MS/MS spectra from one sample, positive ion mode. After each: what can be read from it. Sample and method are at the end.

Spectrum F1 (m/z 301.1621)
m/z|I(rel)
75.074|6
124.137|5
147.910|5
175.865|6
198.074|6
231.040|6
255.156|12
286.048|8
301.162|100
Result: Unassigned. Retention time: 30.2 min.

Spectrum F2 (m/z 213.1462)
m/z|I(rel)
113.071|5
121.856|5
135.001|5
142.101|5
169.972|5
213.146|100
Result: No annotation. Retention time: 29.7 min.

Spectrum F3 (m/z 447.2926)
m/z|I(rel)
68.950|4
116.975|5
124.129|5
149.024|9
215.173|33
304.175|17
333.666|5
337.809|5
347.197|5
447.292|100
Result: No confident match or formula. Retention time: 29.7 min.

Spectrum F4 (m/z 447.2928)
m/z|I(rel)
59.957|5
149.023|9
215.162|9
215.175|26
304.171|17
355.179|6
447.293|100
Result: No annotation. Retention time: 30.0 min.

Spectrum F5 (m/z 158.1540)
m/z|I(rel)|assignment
102.091|21|C5H12NO+ loss of C4H8
141.074|6|
149.996|6|
158.154|100|precursor
Result: Likely formula C9H19NO ([M+H]+, ion C9H20NO+). Retention time: 29.9 min.

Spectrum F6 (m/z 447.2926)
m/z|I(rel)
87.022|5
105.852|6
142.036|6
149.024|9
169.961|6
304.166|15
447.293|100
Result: No confident match or formula. Retention time: 29.3 min.

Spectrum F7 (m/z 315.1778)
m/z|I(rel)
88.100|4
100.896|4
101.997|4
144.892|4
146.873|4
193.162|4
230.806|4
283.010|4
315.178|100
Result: No annotation. Retention time: 29.2 min.

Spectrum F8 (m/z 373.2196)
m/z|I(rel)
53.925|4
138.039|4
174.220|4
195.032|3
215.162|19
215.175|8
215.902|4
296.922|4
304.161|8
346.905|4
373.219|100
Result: No annotation. Retention time: 29.3 min.

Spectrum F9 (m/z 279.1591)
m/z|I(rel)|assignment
70.039|4|
87.865|4|
106.989|5|
137.832|5|
149.023|100|C8H5O3+ loss of C8H18O
162.100|5|
218.863|13|
279.157|16|precursor
Result: Likely formula C16H22O4 ([M+H]+, ion C16H23O4+). Class: Benzene and substituted derivatives. Retention time: 29.5 min.
Ranked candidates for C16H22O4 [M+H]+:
- Dibutyl phthalate, CCCCOC(=O)c1ccccc1C(=O)OCCCC 0.15
- Octyl hydrogen phthalate, CCCCCCCCOC(=O)c1ccccc1C(=O)O 0.06
- Diisobutyl phthalate, CC(C)COC(=O)c1ccccc1C(=O)OCC(C)C 0.05
- 2-Methyl butyl propyl phthalate, CCCOC(=O)c1ccccc1C(=O)OCC(C)CC 0.03
- not listed 0.71

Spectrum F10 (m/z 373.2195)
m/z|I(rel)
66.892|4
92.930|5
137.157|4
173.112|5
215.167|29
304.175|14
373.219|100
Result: No annotation. Retention time: 29.0 min.

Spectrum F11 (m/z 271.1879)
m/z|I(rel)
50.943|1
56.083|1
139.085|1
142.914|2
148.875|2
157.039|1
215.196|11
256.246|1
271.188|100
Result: No annotation. Retention time: 29.7 min.

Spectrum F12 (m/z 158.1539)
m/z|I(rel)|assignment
62.927|4|
79.050|5|
102.092|15|C5H12NO+ loss of C4H8
158.154|100|precursor
Result: Likely formula C9H19NO ([M+H]+, ion C9H20NO+). Retention time: 30.3 min.

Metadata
Listed for the study as a whole: Synechococcus, environmental samples
Mass spectrometer: Q Exactive HF
Preparation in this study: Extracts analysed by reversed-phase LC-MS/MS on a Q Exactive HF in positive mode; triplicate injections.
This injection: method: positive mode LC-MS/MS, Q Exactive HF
Study: DOM Interlab-LCMS 2021 - Lab24
MassIVE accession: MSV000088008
